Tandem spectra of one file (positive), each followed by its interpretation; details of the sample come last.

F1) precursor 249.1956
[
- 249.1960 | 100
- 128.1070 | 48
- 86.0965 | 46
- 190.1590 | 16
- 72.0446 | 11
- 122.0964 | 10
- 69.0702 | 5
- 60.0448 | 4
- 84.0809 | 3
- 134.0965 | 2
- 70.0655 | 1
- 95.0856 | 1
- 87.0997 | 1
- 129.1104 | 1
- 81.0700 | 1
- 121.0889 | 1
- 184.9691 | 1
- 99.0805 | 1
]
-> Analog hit: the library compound | CCNCCCCCNC(C)=O | [M+H]+ | delta +76.0313 | +C6H4. 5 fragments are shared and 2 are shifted. Formula C15H24N2O, [M+H]+. The link is tentative. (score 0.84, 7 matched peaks). Observed at 3.1 min.
Peaks: m/z 249.1960 precursor | m/z 190.1590 C13H20N+ (C2H5NO lost) | m/z 128.1070 C7H14NO+ (C8H11N lost) | m/z 86.0965 C5H12N+ (C10H13NO lost) | m/z 72.0446 C3H6NO+ (C12H19N lost) | m/z 69.0702 C5H9+ (C10H16N2O lost) | m/z 60.0448 C2H6NO+ (C13H19N lost)

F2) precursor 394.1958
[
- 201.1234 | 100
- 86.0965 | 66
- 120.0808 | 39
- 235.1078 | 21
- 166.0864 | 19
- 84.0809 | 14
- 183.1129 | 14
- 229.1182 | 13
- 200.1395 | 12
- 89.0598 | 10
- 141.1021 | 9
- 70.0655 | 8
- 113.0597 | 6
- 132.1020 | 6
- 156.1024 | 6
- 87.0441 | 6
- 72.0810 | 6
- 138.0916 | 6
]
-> Likely formula C19H27N3O6 ([M+H]+, ion C19H28N3O6+). Likely class: Polypeptides. Observed at 3.1 min.
Peaks: m/z 235.1078 C12H15N2O3+ (C7H13NO3 lost) | m/z 229.1182 C10H17N2O4+ (C9H11NO2 lost) | m/z 201.1234 C9H17N2O3+ (C10H11NO3 lost) | m/z 200.1395 C9H18N3O2+ (C10H10O4 lost) | m/z 183.1129 C9H15N2O2+ | m/z 166.0864 C9H12NO2+ | m/z 156.1024 C8H14NO2+ | m/z 141.1021 C7H13N2O+ | m/z 138.0916 C8H12NO+ | m/z 132.1020 C6H14NO2+ | m/z 120.0808 C8H10N+ | m/z 113.0597 C6H9O2+ | m/z 89.0598 C4H9O2+ | m/z 87.0441 C4H7O2+ | m/z 86.0965 C5H12N+ | m/z 84.0809 C5H10N+ | m/z 72.0810 C4H10N+ | m/z 70.0655 C4H8N+
Structure candidates for C19H27N3O6 [M+H]+, most likely first: 0.52 Asp-Ile-Phe, CCC(C)C(NC(=O)C(N)CC(=O)O)C(=O)NC(Cc1ccccc1)C(=O)O | 0.07 Asp-Leu-Phe, CC(C)CC(NC(=O)C(N)CC(=O)O)C(=O)NC(Cc1ccccc1)C(=O)O | 0.41 other

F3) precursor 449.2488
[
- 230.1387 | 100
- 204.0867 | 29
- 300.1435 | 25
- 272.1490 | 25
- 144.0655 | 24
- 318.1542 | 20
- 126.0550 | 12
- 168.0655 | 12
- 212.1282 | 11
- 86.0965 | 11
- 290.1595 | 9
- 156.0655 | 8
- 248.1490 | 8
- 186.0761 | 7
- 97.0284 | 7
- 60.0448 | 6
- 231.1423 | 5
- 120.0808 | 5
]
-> Likely formula C20H36N2O9 ([M+H]+, ion C20H37N2O9+). Likely class: Carboxylic acids and derivatives. Observed at 3.2 min.
Peaks: m/z 318.1542 C14H24NO7+ (C6H13NO2 lost) | m/z 300.1435 C14H22NO6+ (C6H15NO3 lost) | m/z 290.1595 C13H24NO6+ (C7H13NO3 lost) | m/z 272.1490 C13H22NO5+ (C7H15NO4 lost) | m/z 248.1490 C11H22NO5+ | m/z 230.1387 C11H20NO4+ | m/z 212.1282 C11H18NO3+ | m/z 204.0867 C8H14NO5+ | m/z 186.0761 C8H12NO4+ | m/z 168.0655 C8H10NO3+ | m/z 156.0655 C7H10NO3+ | m/z 144.0655 C6H10NO3+ | m/z 126.0550 C6H8NO2+ | m/z 120.0808 C8H10N+ | m/z 97.0284 C5H5O2+ | m/z 86.0965 C5H12N+ | m/z 60.0448 C2H6NO+

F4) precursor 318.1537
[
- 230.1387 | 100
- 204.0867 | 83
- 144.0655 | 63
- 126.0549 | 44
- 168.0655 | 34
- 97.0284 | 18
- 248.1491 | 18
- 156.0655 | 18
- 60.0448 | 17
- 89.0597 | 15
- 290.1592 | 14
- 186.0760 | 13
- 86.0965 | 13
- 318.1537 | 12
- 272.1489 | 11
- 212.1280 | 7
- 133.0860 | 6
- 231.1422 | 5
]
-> Ion formula C14H24NO7+; adduct and structure open. Observed at 3.2 min.
Peaks: m/z 318.1537 precursor | m/z 290.1592 C13H24NO6+ (CO lost) | m/z 272.1489 C13H22NO5+ (CH2O2 lost) | m/z 248.1491 C11H22NO5+ (C3H2O2 lost) | m/z 230.1387 C11H20NO4+ (C3H4O3 lost) | m/z 212.1280 C11H18NO3+ (C3H6O4 lost) | m/z 204.0867 C8H14NO5+ (C6H10O2 lost) | m/z 186.0760 C8H12NO4+ (C6H12O3 lost) | m/z 168.0655 C8H10NO3+ (C6H14O4 lost) | m/z 156.0655 C7H10NO3+ (C7H14O4 lost) | m/z 144.0655 C6H10NO3+ (C8H14O4 lost) | m/z 126.0549 C6H8NO2+ (C8H16O5 lost) | m/z 97.0284 C5H5O2+ | m/z 89.0597 C4H9O2+ | m/z 86.0965 C5H12N+ | m/z 60.0448 C2H6NO+

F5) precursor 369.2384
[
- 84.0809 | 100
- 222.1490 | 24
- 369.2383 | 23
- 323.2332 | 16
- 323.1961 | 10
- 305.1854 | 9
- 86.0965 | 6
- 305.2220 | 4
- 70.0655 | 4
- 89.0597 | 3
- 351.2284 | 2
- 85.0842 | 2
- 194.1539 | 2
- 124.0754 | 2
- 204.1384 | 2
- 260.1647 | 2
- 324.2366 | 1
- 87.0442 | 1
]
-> Level 4: C19H32N2O5 | [M+H]+. Observed at 3.4 min.
Peaks: m/z 369.2383 precursor | m/z 323.2332 C18H31N2O3+ (CH2O2 lost) | m/z 323.1961 C17H27N2O4+ (C2H6O lost) | m/z 305.2220 C18H29N2O2+ (CH2O2 + H2O lost) | m/z 305.1854 C17H25N2O3+ (C2H8O2 lost) | m/z 222.1490 C13H20NO2+ (C6H13NO3 lost) | m/z 86.0965 C5H12N+ | m/z 84.0809 C5H10N+

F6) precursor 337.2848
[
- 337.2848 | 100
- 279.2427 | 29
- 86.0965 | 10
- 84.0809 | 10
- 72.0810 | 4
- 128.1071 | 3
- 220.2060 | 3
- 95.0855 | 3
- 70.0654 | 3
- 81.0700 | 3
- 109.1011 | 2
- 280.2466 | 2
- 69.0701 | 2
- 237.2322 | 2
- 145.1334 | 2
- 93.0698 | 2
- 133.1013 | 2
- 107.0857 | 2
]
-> Ion formula C20H37N2O2+; adduct and structure open. Observed at 3.7 min.
Peaks: m/z 337.2848 precursor | m/z 279.2427 C17H31N2O+ (C3H6O lost) | m/z 237.2322 C15H29N2+ (C5H8O2 lost) | m/z 220.2060 C15H26N+ (C5H11NO2 lost) | m/z 145.1334 C7H17N2O+ (C13H20O lost) | m/z 128.1071 C7H14NO+ | m/z 109.1011 C8H13+ | m/z 107.0857 C8H11+ | m/z 95.0855 C7H11+ | m/z 93.0698 C7H9+ | m/z 86.0965 C5H12N+ | m/z 84.0809 C5H10N+ | m/z 81.0700 C6H9+ | m/z 72.0810 C4H10N+ | m/z 70.0654 C4H8N+ | m/z 69.0701 C5H9+

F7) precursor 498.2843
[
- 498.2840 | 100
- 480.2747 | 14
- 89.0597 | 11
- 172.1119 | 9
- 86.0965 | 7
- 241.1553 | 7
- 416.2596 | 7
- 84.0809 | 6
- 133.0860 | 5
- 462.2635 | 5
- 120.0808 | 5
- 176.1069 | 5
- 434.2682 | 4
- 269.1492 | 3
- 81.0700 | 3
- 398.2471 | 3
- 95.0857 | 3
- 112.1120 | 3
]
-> Ion formula C29H40NO6+; adduct and structure open. Observed at 3.8 min.
Peaks: m/z 498.2840 precursor | m/z 480.2747 C29H38NO5+ (H2O lost) | m/z 462.2635 C29H36NO4+ (2 H2O lost) | m/z 434.2682 C28H36NO3+ (CH2O2 + H2O lost) | m/z 416.2596 C28H34NO2+ (CH6O4 lost) | m/z 398.2471 C28H32NO+ (CH8O5 lost) | m/z 176.1069 C11H14NO+ | m/z 172.1119 C12H14N+ | m/z 120.0808 C8H10N+ | m/z 112.1120 C7H14N+ | m/z 95.0857 C7H11+ | m/z 86.0965 C5H12N+ | m/z 84.0809 C5H10N+ | m/z 81.0700 C6H9+

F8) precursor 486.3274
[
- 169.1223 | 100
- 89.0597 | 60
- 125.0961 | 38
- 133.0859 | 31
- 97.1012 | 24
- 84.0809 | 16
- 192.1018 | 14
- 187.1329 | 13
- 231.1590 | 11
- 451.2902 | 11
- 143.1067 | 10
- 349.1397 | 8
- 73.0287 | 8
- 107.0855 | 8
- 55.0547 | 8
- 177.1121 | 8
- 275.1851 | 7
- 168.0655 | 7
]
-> Likely formula C22H44O10 ([M+NH4]+, ion C22H48NO10+). Observed at 3.9 min.
Peaks: m/z 451.2902 C22H43O9+ (H2O + NH3 lost) | m/z 231.1590 C12H23O4+ | m/z 192.1018 C11H14NO2+ | m/z 187.1329 C10H19O3+ | m/z 177.1121 C8H17O4+ | m/z 169.1223 C10H17O2+ | m/z 168.0655 C8H10NO3+ | m/z 143.1067 C8H15O2+ | m/z 125.0961 C8H13O+ | m/z 107.0855 C8H11+ | m/z 97.1012 C7H13+ | m/z 89.0597 C4H9O2+ | m/z 73.0287 C3H5O2+ | m/z 55.0547 C4H7+

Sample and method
Organism: Homo sapiens
MS platform: Q Exactive
Study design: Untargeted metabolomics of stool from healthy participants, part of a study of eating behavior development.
Run details: method: C18 RP-UHPLC, Q Exactive, positive mode; extract: ethanol-water (9:1); material: stool; clinical group: healthy
Study: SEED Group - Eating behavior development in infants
Keywords: Metabolomics
